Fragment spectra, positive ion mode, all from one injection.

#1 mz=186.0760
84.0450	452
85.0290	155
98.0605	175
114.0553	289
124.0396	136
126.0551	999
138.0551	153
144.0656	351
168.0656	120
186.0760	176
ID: Ion formula C8H12NO4+; adduct and structure open. Confidence 1.00. Elutes at 0.6 min.
Fragment ions: 84.0450 = C4H6NO+; 85.0290 = C4H5O2+; 98.0605 = C5H8NO+; 114.0553 = C5H8NO2+; 124.0396 = C6H6NO2+; 126.0551 = C6H8NO2+; 138.0551 = C7H8NO2+; 144.0656 = C6H10NO3+; 168.0656 = C8H10NO3+; 186.0760 = C8H12NO4+ precursor

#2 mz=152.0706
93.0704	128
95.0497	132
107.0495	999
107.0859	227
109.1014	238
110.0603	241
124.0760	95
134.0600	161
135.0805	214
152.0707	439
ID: Ion formula C8H10NO2+; adduct and structure open. Confidence 1.00. Elutes at 0.6 min.
Fragment ions: 93.0704 = C7H9+; 95.0497 = C6H7O+; 107.0495 = C7H7O+; 110.0603 = C6H8NO+; 124.0760 = C7H10NO+; 134.0600 = C8H8NO+; 152.0707 = C8H10NO2+ precursor

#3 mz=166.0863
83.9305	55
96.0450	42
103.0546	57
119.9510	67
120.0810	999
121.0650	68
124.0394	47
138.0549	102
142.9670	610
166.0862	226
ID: Ion C9H12NO2+, likely [M+H]+ of C9H11NO2; structure open. Confidence 0.96. Elutes at 0.6 min.
Fragment ions: 96.0450 = C5H6NO+; 103.0546 = C8H7+; 120.0810 = C8H10N+; 121.0650 = C8H9O+; 124.0394 = C6H6NO2+; 138.0549 = C7H8NO2+; 166.0862 = C9H12NO2+ precursor
Chance of each structure for C9H11NO2 [M+H]+: Phenylalanine, NC(Cc1ccccc1)C(=O)O 48%; none of these 52%

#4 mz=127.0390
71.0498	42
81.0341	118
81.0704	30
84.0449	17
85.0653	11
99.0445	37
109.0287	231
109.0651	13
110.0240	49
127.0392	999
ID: Ion formula C6H7O3+; adduct and structure open. Confidence 1.00. Elutes at 0.6 min.
Fragment ions: 71.0498 = C4H7O+; 81.0341 = C5H5O+; 99.0445 = C5H7O2+; 109.0287 = C6H5O2+; 127.0392 = C6H7O3+ precursor

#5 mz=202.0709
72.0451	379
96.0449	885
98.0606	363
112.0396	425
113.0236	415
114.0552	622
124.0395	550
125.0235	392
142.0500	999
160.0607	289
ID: Ion formula C8H12NO5+; adduct and structure open. Confidence 1.00. Elutes at 0.6 min.
Fragment ions: 72.0451 = C3H6NO+; 96.0449 = C5H6NO+; 98.0606 = C5H8NO+; 112.0396 = C5H6NO2+; 113.0236 = C5H5O3+; 114.0552 = C5H8NO2+; 124.0395 = C6H6NO2+; 125.0235 = C6H5O3+; 142.0500 = C6H8NO3+; 160.0607 = C6H10NO4+
Chance of each structure: CC(=O)NC1C(=O)OC(CO)C(O)C1O as [M+H-H2O]+ 29%; CC(=O)NC1=CC(O)C(CO)OC1=O as [M+H]+ 12%; CC(=O)NC1C2OCC(O2)C2OC12O as [M+H]+ 5%; none of these 54%

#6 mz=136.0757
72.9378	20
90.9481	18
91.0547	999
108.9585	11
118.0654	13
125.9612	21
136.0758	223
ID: Ion formula C8H10NO+; adduct and structure open. Confidence 1.00. Elutes at 0.7 min.
Fragment ions: 91.0547 = C7H7+; 136.0758 = C8H10NO+ precursor

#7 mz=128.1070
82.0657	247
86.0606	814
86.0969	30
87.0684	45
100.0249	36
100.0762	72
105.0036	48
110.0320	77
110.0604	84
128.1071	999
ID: Ion formula C7H14NO+; adduct and structure open. Confidence 0.95. Elutes at 0.7 min.
Fragment ions: 82.0657 = C5H8N+; 86.0606 = C4H8NO+; 100.0762 = C5H10NO+; 128.1071 = C7H14NO+ precursor

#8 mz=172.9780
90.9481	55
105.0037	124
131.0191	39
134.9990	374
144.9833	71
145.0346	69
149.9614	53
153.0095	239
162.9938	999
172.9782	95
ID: Not annotated. Elutes at 0.8 min.

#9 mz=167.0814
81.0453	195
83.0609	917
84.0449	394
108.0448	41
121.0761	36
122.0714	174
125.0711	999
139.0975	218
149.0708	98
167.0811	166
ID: Ion formula C8H11N2O2+; adduct and structure open. Confidence 1.00. Elutes at 1.1 min.
Fragment ions: 81.0453 = C4H5N2+; 83.0609 = C4H7N2+; 84.0449 = C4H6NO+; 108.0448 = C6H6NO+; 125.0711 = C6H9N2O+; 149.0708 = C8H9N2O+; 167.0811 = C8H11N2O2+ precursor
Chance of each structure for C8H10N2O2 [M+H]+: N-(5-acetyl-1H-pyrrol-3-yl)acetamide, CC(=O)Nc1c[nH]c(C(C)=O)c1 8%; 1-(4-acetylpyrazin-1-yl)ethanone, CC(=O)N1C=CN(C(C)=O)C=C1 7%; none of these 85%

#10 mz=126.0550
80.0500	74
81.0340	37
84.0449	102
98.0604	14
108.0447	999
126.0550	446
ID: Ion formula C6H8NO2+; adduct and structure open. May be an in-source fragment. Confidence 1.00. Elutes at 1.2 min.
Fragment ions: 80.0500 = C5H6N+; 84.0449 = C4H6NO+; 108.0447 = C6H6NO+; 126.0550 = C6H8NO2+ precursor

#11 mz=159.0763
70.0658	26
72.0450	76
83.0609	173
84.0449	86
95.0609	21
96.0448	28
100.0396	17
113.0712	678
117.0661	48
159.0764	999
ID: Neutral formula C6H10N2O3 ([M+H]+); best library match 5-hydroxyectoine, SMILES CC1=NC(C(=O)O)C(O)CN1. Elutes at 1.2 min.
Fragment ions: 72.0450 = C3H6NO+; 83.0609 = C4H7N2+; 84.0449 = C4H6NO+; 95.0609 = C5H7N2+; 96.0448 = C5H6NO+; 100.0396 = C4H6NO2+; 113.0712 = C5H9N2O+; 117.0661 = C4H9N2O2+; 159.0764 = C6H11N2O3+ precursor

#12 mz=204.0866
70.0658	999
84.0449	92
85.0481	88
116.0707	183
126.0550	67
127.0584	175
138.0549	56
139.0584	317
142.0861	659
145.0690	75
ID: Ion formula C8H14NO5+; adduct and structure open. Confidence 0.99. Elutes at 1.2 min.
Fragment ions: 70.0658 = C4H8N+; 84.0449 = C4H6NO+; 116.0707 = C5H10NO2+; 126.0550 = C6H8NO2+; 138.0549 = C7H8NO2+; 142.0861 = C7H12NO2+

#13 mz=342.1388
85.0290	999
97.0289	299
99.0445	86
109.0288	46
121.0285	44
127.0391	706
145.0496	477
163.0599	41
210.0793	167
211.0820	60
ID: Ion C12H24NO10+, likely [M+NH4]+ of C12H20O10; structure open. Confidence 0.96. Elutes at 1.2 min.
Fragment ions: 85.0290 = C4H5O2+; 97.0289 = C5H5O2+; 99.0445 = C5H7O2+; 109.0288 = C6H5O2+; 121.0285 = C7H5O2+; 127.0391 = C6H7O3+; 145.0496 = C6H9O4+; 163.0599 = C6H11O5+
Chance of each structure for C12H20O10 [M+NH4]+: OCC1OC(OC2(CO)OC3COC2C3O)C(O)C(O)C1O 5%; OCC1OC(OC2C3COC(O3)C(O)C2O)C(O)C(O)C1O 5%; OCC1OC2OC3C(OC(CO)C(O)C3O)OC2C(O)C1O 4%; none of these 86%

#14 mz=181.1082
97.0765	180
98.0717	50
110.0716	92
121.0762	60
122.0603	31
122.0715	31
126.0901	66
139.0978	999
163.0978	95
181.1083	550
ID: Ion formula C8H13N4O+; adduct and structure open. Confidence 1.00. Elutes at 1.2 min.
Fragment ions: 97.0765 = C5H9N2+; 98.0717 = C4H8N3+; 110.0716 = C5H8N3+; 121.0762 = C7H9N2+; 139.0978 = C6H11N4+; 163.0978 = C8H11N4+; 181.1083 = C8H13N4O+ precursor

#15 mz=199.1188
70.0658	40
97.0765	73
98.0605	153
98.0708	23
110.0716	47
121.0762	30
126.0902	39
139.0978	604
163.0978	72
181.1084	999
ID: Ion C8H15N4O2+, likely [M+H]+ of C8H14N4O2; structure open. Confidence 0.88. Elutes at 1.2 min.
Fragment ions: 70.0658 = C4H8N+; 97.0765 = C5H9N2+; 98.0605 = C5H8NO+; 110.0716 = C5H8N3+; 139.0978 = C6H11N4+; 163.0978 = C8H11N4+; 181.1084 = C8H13N4O+

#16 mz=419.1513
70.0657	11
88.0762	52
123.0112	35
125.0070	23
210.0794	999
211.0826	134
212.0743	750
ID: Ion formula C14H31N2O8S2+; adduct and structure open. Confidence 0.97. Elutes at 1.3 min.
Fragment ions: 88.0762 = C4H10NO+; 210.0794 = C7H16NO4S+; 212.0743 = C10H14NO2S+

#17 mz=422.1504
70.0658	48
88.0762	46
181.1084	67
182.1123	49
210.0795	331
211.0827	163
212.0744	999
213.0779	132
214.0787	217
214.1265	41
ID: No confident match or formula. Elutes at 1.3 min.

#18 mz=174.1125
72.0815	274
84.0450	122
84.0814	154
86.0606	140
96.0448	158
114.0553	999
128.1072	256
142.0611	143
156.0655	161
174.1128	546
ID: Ion C8H16NO3+, likely [M+H]+ of C8H15NO3; structure open. Confidence 0.84. Elutes at 1.4 min.
Fragment ions: 72.0815 = C4H10N+; 84.0450 = C4H6NO+; 84.0814 = C5H10N+; 86.0606 = C4H8NO+; 96.0448 = C5H6NO+; 114.0553 = C5H8NO2+; 128.1072 = C7H14NO+; 174.1128 = C8H16NO3+ precursor

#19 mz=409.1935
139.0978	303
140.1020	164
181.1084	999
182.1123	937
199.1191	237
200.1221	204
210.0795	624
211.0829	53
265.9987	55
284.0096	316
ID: Unknown. Elutes at 1.4 min.

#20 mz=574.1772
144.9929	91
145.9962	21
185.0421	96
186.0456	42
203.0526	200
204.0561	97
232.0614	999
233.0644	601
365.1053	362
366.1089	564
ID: No confident match or formula. Elutes at 1.4 min.

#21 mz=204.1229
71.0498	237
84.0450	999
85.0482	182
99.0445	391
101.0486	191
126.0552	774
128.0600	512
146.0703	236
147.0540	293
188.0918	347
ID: Ion formula C9H18NO4+; adduct and structure open. Confidence 0.94. Elutes at 1.4 min.
Fragment ions: 71.0498 = C4H7O+; 84.0450 = C4H6NO+; 99.0445 = C5H7O2+; 126.0552 = C6H8NO2+; 188.0918 = C8H14NO4+

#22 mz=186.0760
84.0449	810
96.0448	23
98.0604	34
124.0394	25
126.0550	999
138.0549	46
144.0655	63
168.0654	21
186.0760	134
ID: Ion formula C8H12NO4+; adduct and structure open. Confidence 1.00. Elutes at 1.4 min.
Fragment ions: 84.0449 = C4H6NO+; 126.0550 = C6H8NO2+; 138.0549 = C7H8NO2+; 144.0655 = C6H10NO3+; 186.0760 = C8H12NO4+ precursor
Chance of each structure: CC(=O)NC1C2OCC(O2)C(O)C1O as [M+H-H2O]+ 6%; N-acetylglucosamine, CC(=O)NC1C(O)OC(CO)C(O)C1O as [M+H-2H2O]+ 5%; CC(=O)NC1=CC(O)C(CO)OC1O as [M+H-H2O]+ 3%; none of these 86%

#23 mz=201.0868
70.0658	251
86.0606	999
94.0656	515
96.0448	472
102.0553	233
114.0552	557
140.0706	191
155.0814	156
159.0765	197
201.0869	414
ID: Ion formula C8H13N2O4+; adduct and structure open. Confidence 0.99. Elutes at 1.6 min.
Fragment ions: 70.0658 = C4H8N+; 86.0606 = C4H8NO+; 94.0656 = C6H8N+; 96.0448 = C5H6NO+; 102.0553 = C4H8NO2+; 114.0552 = C5H8NO2+; 140.0706 = C7H10NO2+; 155.0814 = C7H11N2O2+; 159.0765 = C6H11N2O3+; 201.0869 = C8H13N2O4+ precursor
Chance of each structure for C8H12N2O4 [M+H]+: NC(CC1CN2C(=O)CC2O1)C(=O)O 16%; none of these 84%

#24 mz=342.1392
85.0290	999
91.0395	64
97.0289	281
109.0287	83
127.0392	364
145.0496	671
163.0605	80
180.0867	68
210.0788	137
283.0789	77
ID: Ion C12H24NO10+, likely [M+NH4]+ of C12H20O10; structure open. Confidence 0.97. Elutes at 1.6 min.
Fragment ions: 85.0290 = C4H5O2+; 91.0395 = C3H7O3+; 97.0289 = C5H5O2+; 109.0287 = C6H5O2+; 127.0392 = C6H7O3+; 145.0496 = C6H9O4+; 163.0605 = C6H11O5+; 180.0867 = C6H14NO5+
Chance of each structure for C12H20O10 [M+NH4]+: OCC1OC(OC2(CO)OC3COC2C3O)C(O)C(O)C1O 5%; OCC1OC(OC2C3COC(O3)C(O)C2O)C(O)C(O)C1O 5%; OCC1OC2OC3C(OC(CO)C(O)C3O)OC2C(O)C1O 4%; none of these 86%

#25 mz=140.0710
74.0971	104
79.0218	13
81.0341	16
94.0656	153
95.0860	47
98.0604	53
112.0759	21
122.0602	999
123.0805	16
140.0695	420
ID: Ion C7H10NO2+, likely [M+H]+ of C7H9NO2; structure open. Confidence 0.91. Elutes at 1.7 min.
Fragment ions: 94.0656 = C6H8N+; 98.0604 = C5H8NO+; 122.0602 = C7H8NO+; 140.0695 = C7H10NO2+ precursor

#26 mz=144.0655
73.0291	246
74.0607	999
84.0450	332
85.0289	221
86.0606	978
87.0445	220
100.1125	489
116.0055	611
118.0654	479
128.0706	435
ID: Ion formula C6H10NO3+; adduct and structure open. Confidence 0.97. Elutes at 1.8 min.
Fragment ions: 73.0291 = C3H5O2+; 74.0607 = C3H8NO+; 84.0450 = C4H6NO+; 85.0289 = C4H5O2+; 86.0606 = C4H8NO+; 87.0445 = C4H7O2+

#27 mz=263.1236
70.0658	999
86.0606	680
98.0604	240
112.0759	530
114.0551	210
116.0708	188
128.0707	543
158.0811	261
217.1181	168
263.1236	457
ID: Ion C10H19N2O6+, likely [M+H]+ of C10H18N2O6; structure open. Class: Carboxylic acids and derivatives. Confidence 0.99. Elutes at 1.9 min.
Fragment ions: 70.0658 = C4H8N+; 86.0606 = C4H8NO+; 98.0604 = C5H8NO+; 112.0759 = C6H10NO+; 114.0551 = C5H8NO2+; 116.0708 = C5H10NO2+; 128.0707 = C6H10NO2+; 158.0811 = C7H12NO3+; 217.1181 = C9H17N2O4+; 263.1236 = C10H19N2O6+ precursor

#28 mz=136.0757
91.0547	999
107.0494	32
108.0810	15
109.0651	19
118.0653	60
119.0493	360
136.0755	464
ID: Ion formula C8H10NO+; adduct and structure open. Confidence 1.00. Elutes at 1.9 min.
Fragment ions: 91.0547 = C7H7+; 118.0653 = C8H8N+; 119.0493 = C8H7O+; 136.0755 = C8H10NO+ precursor

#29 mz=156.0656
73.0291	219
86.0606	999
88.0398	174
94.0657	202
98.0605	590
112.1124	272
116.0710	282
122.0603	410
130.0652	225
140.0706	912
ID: Ion formula C7H10NO3+; adduct and structure open. Confidence 1.00. Elutes at 2.0 min.
Fragment ions: 73.0291 = C3H5O2+; 86.0606 = C4H8NO+; 88.0398 = C3H6NO2+; 94.0657 = C6H8N+; 98.0605 = C5H8NO+

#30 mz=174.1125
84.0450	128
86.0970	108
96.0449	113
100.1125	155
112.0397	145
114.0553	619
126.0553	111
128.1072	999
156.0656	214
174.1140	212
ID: Ion formula C8H16NO3+; adduct and structure open. May be an in-source fragment. Confidence 0.99. Elutes at 2.0 min.
Fragment ions: 84.0450 = C4H6NO+; 86.0970 = C5H12N+; 96.0449 = C5H6NO+; 100.1125 = C6H14N+; 112.0397 = C5H6NO2+; 114.0553 = C5H8NO2+; 126.0553 = C6H8NO2+; 128.1072 = C7H14NO+; 174.1140 = C8H16NO3+ precursor

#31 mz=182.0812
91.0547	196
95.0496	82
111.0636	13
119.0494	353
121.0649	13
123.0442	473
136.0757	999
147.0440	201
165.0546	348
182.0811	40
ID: Ion formula C9H12NO3+; adduct and structure open. Confidence 1.00. Elutes at 2.0 min.
Fragment ions: 91.0547 = C7H7+; 95.0496 = C6H7O+; 119.0494 = C8H7O+; 123.0442 = C7H7O2+; 136.0757 = C8H10NO+; 147.0440 = C9H7O2+; 165.0546 = C9H9O3+; 182.0811 = C9H12NO3+ precursor

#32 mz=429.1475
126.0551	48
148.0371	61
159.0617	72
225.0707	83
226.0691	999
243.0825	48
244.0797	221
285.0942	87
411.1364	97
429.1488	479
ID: Unknown. Elutes at 2.0 min.

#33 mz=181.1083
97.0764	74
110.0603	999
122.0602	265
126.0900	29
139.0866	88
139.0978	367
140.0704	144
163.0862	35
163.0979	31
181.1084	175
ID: Ion formula C8H13N4O+; adduct and structure open. Confidence 0.96. Elutes at 2.1 min.
Fragment ions: 97.0764 = C5H9N2+; 110.0603 = C6H8NO+; 122.0602 = C7H8NO+; 139.0866 = C7H11N2O+; 139.0978 = C6H11N4+; 140.0704 = C5H8N4O+•; 181.1084 = C8H13N4O+ precursor

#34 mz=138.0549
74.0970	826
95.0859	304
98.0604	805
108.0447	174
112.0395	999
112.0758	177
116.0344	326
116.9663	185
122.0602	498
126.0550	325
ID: Ion formula C7H8NO2+; adduct and structure open. Confidence 0.94. Elutes at 2.1 min.
Fragment ions: 108.0447 = C6H6NO+; 112.0395 = C5H6NO2+

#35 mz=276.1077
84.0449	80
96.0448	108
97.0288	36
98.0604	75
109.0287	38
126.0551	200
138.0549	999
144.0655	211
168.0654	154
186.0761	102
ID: Ion formula C11H18NO7+; adduct and structure open. Confidence 1.00. Elutes at 2.2 min.
Fragment ions: 84.0449 = C4H6NO+; 96.0448 = C5H6NO+; 98.0604 = C5H8NO+; 126.0551 = C6H8NO2+; 138.0549 = C7H8NO2+; 144.0655 = C6H10NO3+; 168.0654 = C8H10NO3+; 186.0761 = C8H12NO4+

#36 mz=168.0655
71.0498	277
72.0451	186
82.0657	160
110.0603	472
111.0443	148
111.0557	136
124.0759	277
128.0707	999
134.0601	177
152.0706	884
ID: Ion formula C8H10NO3+; adduct and structure open. Confidence 1.00. Elutes at 2.3 min.
Fragment ions: 71.0498 = C4H7O+; 72.0451 = C3H6NO+; 82.0657 = C5H8N+; 110.0603 = C6H8NO+; 111.0443 = C6H7O2+; 124.0759 = C7H10NO+

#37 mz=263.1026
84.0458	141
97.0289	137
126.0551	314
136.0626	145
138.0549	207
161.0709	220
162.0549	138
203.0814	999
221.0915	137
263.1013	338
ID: Ion formula probably C13H15N2O4+. Confidence 0.90. Elutes at 2.3 min.
Fragment ions: 97.0289 = C5H5O2+; 126.0551 = C6H8NO2+; 136.0626 = C7H8N2O+•; 138.0549 = C7H8NO2+; 161.0709 = C9H9N2O+; 162.0549 = C9H8NO2+; 203.0814 = C11H11N2O2+; 221.0915 = C11H13N2O3+; 263.1013 = C13H15N2O4+ precursor

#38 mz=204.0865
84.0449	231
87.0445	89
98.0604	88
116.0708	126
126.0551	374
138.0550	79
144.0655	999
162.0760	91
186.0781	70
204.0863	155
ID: Ion formula C8H14NO5+; adduct and structure open. Confidence 1.00. Elutes at 2.4 min.
Fragment ions: 84.0449 = C4H6NO+; 87.0445 = C4H7O2+; 98.0604 = C5H8NO+; 116.0708 = C5H10NO2+; 126.0551 = C6H8NO2+; 138.0550 = C7H8NO2+; 144.0655 = C6H10NO3+; 162.0760 = C6H12NO4+; 204.0863 = C8H14NO5+ precursor

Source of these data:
Instrument: Q Exactive
Run type: medium control
Extract: methanol
Medium: YMS
Study: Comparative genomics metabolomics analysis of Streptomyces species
